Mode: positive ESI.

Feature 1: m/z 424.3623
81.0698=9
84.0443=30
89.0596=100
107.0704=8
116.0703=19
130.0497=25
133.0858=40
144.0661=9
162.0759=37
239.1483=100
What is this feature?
The ion is C22H50NO6+. Likely class: Organooxygen compounds. Estimated probability 0.98. RT = 8.2 min.
Fragment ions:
  81.0698 = C6H9+
  107.0704 = C4H11O3+
  162.0759 = C6H12NO4+
  239.1483 = C10H23O6+ loss of C12H27N

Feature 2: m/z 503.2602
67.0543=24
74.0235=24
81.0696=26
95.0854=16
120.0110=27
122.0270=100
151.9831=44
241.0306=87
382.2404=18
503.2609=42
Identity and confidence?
Likely formula C24H42N2O5S2 ([M+H]+, ion C24H43N2O5S2+). Estimated probability 0.92. RT = 7.2 min.
Fragment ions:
  67.0543 = C5H7+
  74.0235 = C2H4NO2+
  81.0696 = C6H9+
  95.0854 = C7H11+
  120.0110 = C3H6NO2S+
  122.0270 = C3H8NO2S+
  151.9831 = C3H6NO2S2+
  382.2404 = C21H36NO3S+ loss of C3H7NO2S
  503.2609 = C24H43N2O5S2+ precursor

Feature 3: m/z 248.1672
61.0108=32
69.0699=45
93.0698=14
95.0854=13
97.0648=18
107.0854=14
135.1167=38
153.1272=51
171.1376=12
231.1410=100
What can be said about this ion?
The ion is C12H26NO2S+. Estimated probability 0.98. RT = 5.2 min.
Fragment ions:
  61.0108 = C2H5S+ loss of C10H21NO2
  69.0699 = C5H9+ loss of C7H17NO2S
  93.0698 = C7H9+ loss of C5H17NO2S
  95.0854 = C7H11+ loss of C5H15NO2S
  97.0648 = C6H9O+ loss of C6H17NOS
  107.0854 = C8H11+ loss of C4H15NO2S
  135.1167 = C10H15+ loss of C2H11NO2S
  153.1272 = C10H17O+ loss of C2H9NOS
  171.1376 = C10H19O2+ loss of C2H7NS
  231.1410 = C12H23O2S+ loss of NH3

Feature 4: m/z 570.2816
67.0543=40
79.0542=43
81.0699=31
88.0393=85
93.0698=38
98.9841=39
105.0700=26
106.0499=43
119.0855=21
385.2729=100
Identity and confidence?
Tentative: LPS 22:6 (C28H44NO9P, [M+H]+). Double-bond position and branching are not determined. RT = 7.8 min.
Fragment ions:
  93.0698 = C7H9+
  98.9841 = H4O4P+
  105.0700 = C8H9+
  106.0499 = C3H8NO3+
  119.0855 = C9H11+
  385.2729 = C25H37O3+ loss of C3H8NO6P

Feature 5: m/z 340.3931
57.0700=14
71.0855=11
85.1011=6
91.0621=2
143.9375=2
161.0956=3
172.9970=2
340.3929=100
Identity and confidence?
The ion is C23H50N+. Likely class: Organonitrogen compounds. Estimated probability 0.95. RT = 8.1 min.
Fragment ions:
  57.0700 = C4H9+
  71.0855 = C5H11+
  85.1011 = C6H13+
  340.3929 = C23H50N+ precursor

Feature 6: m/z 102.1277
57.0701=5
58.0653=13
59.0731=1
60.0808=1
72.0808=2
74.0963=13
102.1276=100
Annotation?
The ion is C6H16N+. Likely class: Organonitrogen compounds. Estimated probability 1.00. RT = 8.8 min.
Fragment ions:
  57.0701 = C4H9+ loss of C2H7N
  58.0653 = C3H8N+ loss of C3H8
  60.0808 = C3H10N+ loss of C3H6
  72.0808 = C4H10N+ loss of C2H6
  74.0963 = C4H12N+ loss of C2H4
  102.1276 = C6H16N+ precursor

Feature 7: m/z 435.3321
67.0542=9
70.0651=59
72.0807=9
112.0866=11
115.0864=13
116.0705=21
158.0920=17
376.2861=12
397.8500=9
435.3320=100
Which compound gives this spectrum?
Likely formula C24H42N4O3 ([M+H]+, ion C24H43N4O3+). Estimated probability 0.95. RT = 6.5 min.
Fragment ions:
  67.0542 = C5H7+
  70.0651 = C4H8N+
  72.0807 = C4H10N+
  112.0866 = C5H10N3+
  115.0864 = C5H11N2O+
  116.0705 = C5H10NO2+
  158.0920 = C6H12N3O2+
  435.3320 = C24H43N4O3+ precursor

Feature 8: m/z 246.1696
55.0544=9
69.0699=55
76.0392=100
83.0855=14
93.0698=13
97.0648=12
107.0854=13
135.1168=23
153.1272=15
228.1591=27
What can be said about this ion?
C12H23NO4, seen as [M+H]+. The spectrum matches 3-hydroxydecanoyl glycine, CCCCCCCC(O)CC(=O)NCC(=O)O (MSI level 2). No standard was run, so an isomer is possible. RT = 5.5 min.
Fragment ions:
  55.0544 = C4H7+ loss of C8H17NO4
  69.0699 = C5H9+ loss of C7H15NO4
  76.0392 = C2H6NO2+ loss of C10H18O2
  83.0855 = C6H11+ loss of C6H13NO4
  93.0698 = C7H9+ loss of C5H15NO4
  97.0648 = C6H9O+ loss of C6H15NO3
  107.0854 = C8H11+ loss of C4H13NO4
  135.1168 = C10H15+ loss of C2H9NO4
  153.1272 = C10H17O+ loss of C2H7NO3
  228.1591 = C12H22NO3+ loss of H2O

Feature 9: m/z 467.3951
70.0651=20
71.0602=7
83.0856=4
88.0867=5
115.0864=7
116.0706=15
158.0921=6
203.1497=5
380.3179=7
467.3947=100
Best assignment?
Likely formula C26H50N4O3 ([M+H]+, ion C26H51N4O3+). Estimated probability 0.94. RT = 7.1 min.
Fragment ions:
  70.0651 = C4H8N+
  71.0602 = C3H7N2+
  83.0856 = C6H11+
  88.0867 = C3H10N3+
  115.0864 = C5H11N2O+
  116.0706 = C5H10NO2+
  158.0921 = C6H12N3O2+
  203.1497 = C8H19N4O2+
  380.3179 = C26H40N2+•
  467.3947 = C26H51N4O3+ precursor

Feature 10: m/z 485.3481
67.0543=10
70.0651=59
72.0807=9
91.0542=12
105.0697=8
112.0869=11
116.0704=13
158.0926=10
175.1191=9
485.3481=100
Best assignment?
[M+H]+ of C28H44N4O3. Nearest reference: FA 22:6 amide of arginine; the fit is partial. Double-bond position and branching are not determined. RT = 6.7 min.
Fragment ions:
  67.0543 = C5H7+
  70.0651 = C4H8N+
  72.0807 = C4H10N+
  91.0542 = C7H7+
  105.0697 = C8H9+
  112.0869 = C5H10N3+
  116.0704 = C5H10NO2+
  158.0926 = C6H12N3O2+
  175.1191 = C6H15N4O2+
  485.3481 = C28H45N4O3+ precursor

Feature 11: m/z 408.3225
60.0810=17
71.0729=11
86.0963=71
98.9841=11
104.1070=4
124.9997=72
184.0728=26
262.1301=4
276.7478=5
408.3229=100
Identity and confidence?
C21H47NO4P, seen as [M]+. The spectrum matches Miltefosine, CCCCCCCCCCCCCCCCOP(=O)(O)OCC[N+](C)(C)C (MSI level 2). The spectrum does not place double bonds or branches. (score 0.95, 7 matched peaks). RT = 7.5 min.
Fragment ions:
  60.0810 = C3H10N+
  86.0963 = C5H12N+
  98.9841 = H4O4P+
  104.1070 = C5H14NO+
  124.9997 = C2H6O4P+
  184.0728 = C5H15NO4P+
  408.3229 = C21H47NO4P+ precursor

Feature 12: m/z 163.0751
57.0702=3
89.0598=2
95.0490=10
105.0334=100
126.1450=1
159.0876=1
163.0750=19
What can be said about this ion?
The ion is C10H11O2+. May be an in-source fragment. Estimated probability 1.00. RT = 5.7 min.
Fragment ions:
  95.0490 = C6H7O+ loss of C4H4O
  105.0334 = C7H5O+ loss of C3H6O
  163.0750 = C10H11O2+ precursor

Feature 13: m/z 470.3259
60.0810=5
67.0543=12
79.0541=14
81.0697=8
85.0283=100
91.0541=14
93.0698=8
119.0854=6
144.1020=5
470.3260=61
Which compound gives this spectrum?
The ion is C29H44NO4+. Likely class: Fatty Acyls. Estimated probability 0.99. RT = 6.9 min.
Fragment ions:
  60.0810 = C3H10N+
  67.0543 = C5H7+
  79.0541 = C6H7+
  81.0697 = C6H9+
  85.0283 = C4H5O2+
  91.0541 = C7H7+
  93.0698 = C7H9+
  119.0854 = C9H11+
  144.1020 = C7H14NO2+
  470.3260 = C29H44NO4+ precursor

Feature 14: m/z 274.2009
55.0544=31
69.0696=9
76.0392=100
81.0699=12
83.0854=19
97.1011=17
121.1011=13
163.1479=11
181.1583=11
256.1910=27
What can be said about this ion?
Level 2: 3-hydroxylauroyl glycine | C14H27NO4 | [M+H]+ | C(C)CCCCCCCC(O)CC(=O)NCC(=O)O The spectrum does not place double bonds or branches. RT = 6.3 min.
Fragment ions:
  55.0544 = C4H7+
  69.0696 = C5H9+
  76.0392 = C2H6NO2+ loss of C12H22O2
  81.0699 = C6H9+ loss of C8H19NO4
  83.0854 = C6H11+ loss of C8H17NO4
  97.1011 = C7H13+ loss of C7H15NO4
  121.1011 = C9H13+ loss of C5H15NO4
  163.1479 = C12H19+ loss of C2H9NO4
  181.1583 = C12H21O+ loss of C2H7NO3
  256.1910 = C14H26NO3+ loss of H2O

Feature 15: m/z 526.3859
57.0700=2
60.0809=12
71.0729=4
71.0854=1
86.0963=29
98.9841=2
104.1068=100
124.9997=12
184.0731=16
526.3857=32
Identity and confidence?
The ion is C26H57NO7P+. Likely class: Glycerophospholipids. Estimated probability 1.00. RT = 8.0 min.
Fragment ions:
  60.0809 = C3H10N+
  86.0963 = C5H12N+
  104.1068 = C5H14NO+
  124.9997 = C2H6O4P+
  184.0731 = C5H15NO4P+
  526.3857 = C26H57NO7P+ precursor

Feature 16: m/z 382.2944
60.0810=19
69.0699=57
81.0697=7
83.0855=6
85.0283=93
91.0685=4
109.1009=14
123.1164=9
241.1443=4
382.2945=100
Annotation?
The ion is C22H40NO4+. Estimated probability 1.00. RT = 6.3 min.
Fragment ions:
  60.0810 = C3H10N+
  69.0699 = C5H9+
  81.0697 = C6H9+
  83.0855 = C6H11+
  85.0283 = C4H5O2+
  109.1009 = C8H13+
  123.1164 = C9H15+
  382.2945 = C22H40NO4+ precursor

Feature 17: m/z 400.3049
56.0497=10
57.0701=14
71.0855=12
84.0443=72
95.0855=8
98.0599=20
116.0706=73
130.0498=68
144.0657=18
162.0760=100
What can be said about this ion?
Likely formula C22H41NO5 ([M+H]+, ion C22H42NO5+). Estimated probability 0.99. RT = 8.5 min.
Fragment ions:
  56.0497 = C3H6N+
  57.0701 = C4H9+
  71.0855 = C5H11+
  84.0443 = C4H6NO+
  95.0855 = C7H11+
  98.0599 = C5H8NO+
  116.0706 = C5H10NO2+
  130.0498 = C5H8NO3+
  144.0657 = C6H10NO3+
  162.0760 = C6H12NO4+
Candidates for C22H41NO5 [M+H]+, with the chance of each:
  2-(hexadecanoylamino)-5-methoxy-5-oxopentanoic acid, CCCCCCCCCCCCCCCC(=O)NC(CCC(=O)OC)C(=O)O, p=0.13
  aminoadipic acid-C16:0, CCCCCCCCCCCCCCCC(=O)NC(CCCC(=O)O)C(=O)O (in silico), p=0.03
  not listed, p=0.84

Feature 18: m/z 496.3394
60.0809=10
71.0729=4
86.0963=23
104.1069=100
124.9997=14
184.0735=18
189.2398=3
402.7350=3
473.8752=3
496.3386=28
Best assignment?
[M]+ of LPC 16:0, C24H51NO7P; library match, given at the level the spectrum supports. Branching and the place of the chain on the backbone are not determined. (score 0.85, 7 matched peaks). RT = 7.0 min.
Fragment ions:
  60.0809 = C3H10N+
  86.0963 = C5H12N+
  104.1069 = C5H14NO+
  124.9997 = C2H6O4P+
  184.0735 = C5H15NO4P+
  496.3386 = C24H51NO7P+ precursor

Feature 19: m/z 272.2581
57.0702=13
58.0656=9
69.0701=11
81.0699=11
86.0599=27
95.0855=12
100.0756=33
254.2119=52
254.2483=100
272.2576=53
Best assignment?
The ion is C16H34NO2+. Estimated probability 1.00. RT = 6.1 min.
Fragment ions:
  57.0702 = C4H9+
  58.0656 = C3H8N+
  69.0701 = C5H9+
  81.0699 = C6H9+ loss of C10H25NO2
  86.0599 = C4H8NO+ loss of C12H26O
  95.0855 = C7H11+ loss of C9H23NO2
  100.0756 = C5H10NO+ loss of C11H24O
  254.2483 = C16H32NO+ loss of H2O
  272.2576 = C16H34NO2+ precursor

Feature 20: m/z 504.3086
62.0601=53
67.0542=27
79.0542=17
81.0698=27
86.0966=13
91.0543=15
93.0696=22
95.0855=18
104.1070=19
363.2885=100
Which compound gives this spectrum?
The ion is C25H47NO7P+. Likely class: Glycerophospholipids. Estimated probability 1.00. RT = 7.6 min.
Fragment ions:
  62.0601 = C2H8NO+
  67.0542 = C5H7+
  79.0542 = C6H7+
  81.0698 = C6H9+
  86.0966 = C5H12N+
  91.0543 = C7H7+
  93.0696 = C7H9+
  95.0855 = C7H11+
  104.1070 = C5H14NO+
  363.2885 = C23H39O3+ loss of C2H8NO4P

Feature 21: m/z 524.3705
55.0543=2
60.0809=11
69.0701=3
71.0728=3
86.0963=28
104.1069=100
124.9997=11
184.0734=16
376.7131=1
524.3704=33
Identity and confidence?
Level 3: C26H55NO7P | [M]+ | LPC 18:0 or isomer. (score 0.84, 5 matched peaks). RT = 7.6 min.
Fragment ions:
  60.0809 = C3H10N+
  86.0963 = C5H12N+
  104.1069 = C5H14NO+
  124.9997 = C2H6O4P+
  184.0734 = C5H15NO4P+
  524.3704 = C26H55NO7P+ precursor

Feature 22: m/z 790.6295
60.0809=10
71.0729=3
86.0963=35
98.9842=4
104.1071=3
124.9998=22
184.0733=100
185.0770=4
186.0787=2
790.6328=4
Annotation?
PC 36:0, C44H88NO8P, [M+H]+; phosphatidylcholine by its class-specific fragments. RT = 8.7 min.
Fragment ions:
  60.0809 = C3H10N+
  86.0963 = C5H12N+
  124.9998 = C2H6O4P+
  184.0733 = C5H15NO4P+
  790.6328 = C44H89NO8P+ precursor

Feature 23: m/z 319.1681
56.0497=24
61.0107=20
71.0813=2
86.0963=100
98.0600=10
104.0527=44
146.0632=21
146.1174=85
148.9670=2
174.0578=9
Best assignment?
Likely formula C14H26N2O4S ([M+H]+, ion C14H27N2O4S+). Likely class: Carboxylic acids and derivatives. Estimated probability 0.99. RT = 5.3 min.
Fragment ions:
  56.0497 = C3H6N+
  61.0107 = C2H5S+
  86.0963 = C5H12N+
  98.0600 = C5H8NO+
  104.0527 = C4H10NS+
  146.0632 = C6H12NOS+ loss of C8H15NO3
  146.1174 = C7H16NO2+ loss of C7H11NO2S
  174.0578 = C7H12NO2S+ loss of C7H15NO2
Candidates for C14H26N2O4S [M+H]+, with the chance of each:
  COC(=O)C(CC(C)C)NC(=O)C(CCSC)NC(C)=O (in silico), p=0.20
  not listed, p=0.80

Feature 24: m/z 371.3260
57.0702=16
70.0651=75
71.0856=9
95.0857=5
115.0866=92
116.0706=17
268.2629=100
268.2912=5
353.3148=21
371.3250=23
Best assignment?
The ion is C21H43N2O3+. Estimated probability 1.00. RT = 6.8 min.
Fragment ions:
  57.0702 = C4H9+
  70.0651 = C4H8N+
  71.0856 = C5H11+
  95.0857 = C7H11+
  115.0866 = C5H11N2O+
  116.0706 = C5H10NO2+
  268.2629 = C17H34NO+ loss of C4H9NO2
  353.3148 = C21H41N2O2+ loss of H2O
  371.3250 = C21H43N2O3+ precursor

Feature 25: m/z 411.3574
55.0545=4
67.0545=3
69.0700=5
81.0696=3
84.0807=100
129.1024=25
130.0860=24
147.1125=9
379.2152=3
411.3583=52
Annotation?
Likely formula C24H46N2O3 ([M+H]+, ion C24H47N2O3+). Estimated probability 0.99. RT = 6.9 min.
Fragment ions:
  69.0700 = C5H9+
  84.0807 = C5H10N+
  129.1024 = C6H13N2O+
  130.0860 = C6H12NO2+
  147.1125 = C6H15N2O2+
  411.3583 = C24H47N2O3+ precursor

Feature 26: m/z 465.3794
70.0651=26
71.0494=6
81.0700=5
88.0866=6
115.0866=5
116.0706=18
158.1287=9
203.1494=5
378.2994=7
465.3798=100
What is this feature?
Likely formula C26H48N4O3 ([M+H]+, ion C26H49N4O3+). Estimated probability 0.96. RT = 6.8 min.
Fragment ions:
  70.0651 = C4H8N+
  71.0494 = C4H7O+
  81.0700 = C6H9+
  88.0866 = C3H10N3+
  115.0866 = C5H11N2O+
  116.0706 = C5H10NO2+
  158.1287 = C7H16N3O+
  203.1494 = C8H19N4O2+
  378.2994 = C23H40NO3+ loss of C3H9N3
  465.3798 = C26H49N4O3+ precursor

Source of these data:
Organism: Mus musculus
Instrument: Q Exactive
Genotype: Baat knockout
Material: kidney
Extract: 70% methanol
Title: BAAT knockout mouse metabolome
Keywords: Mouse, bile acid, BAAT
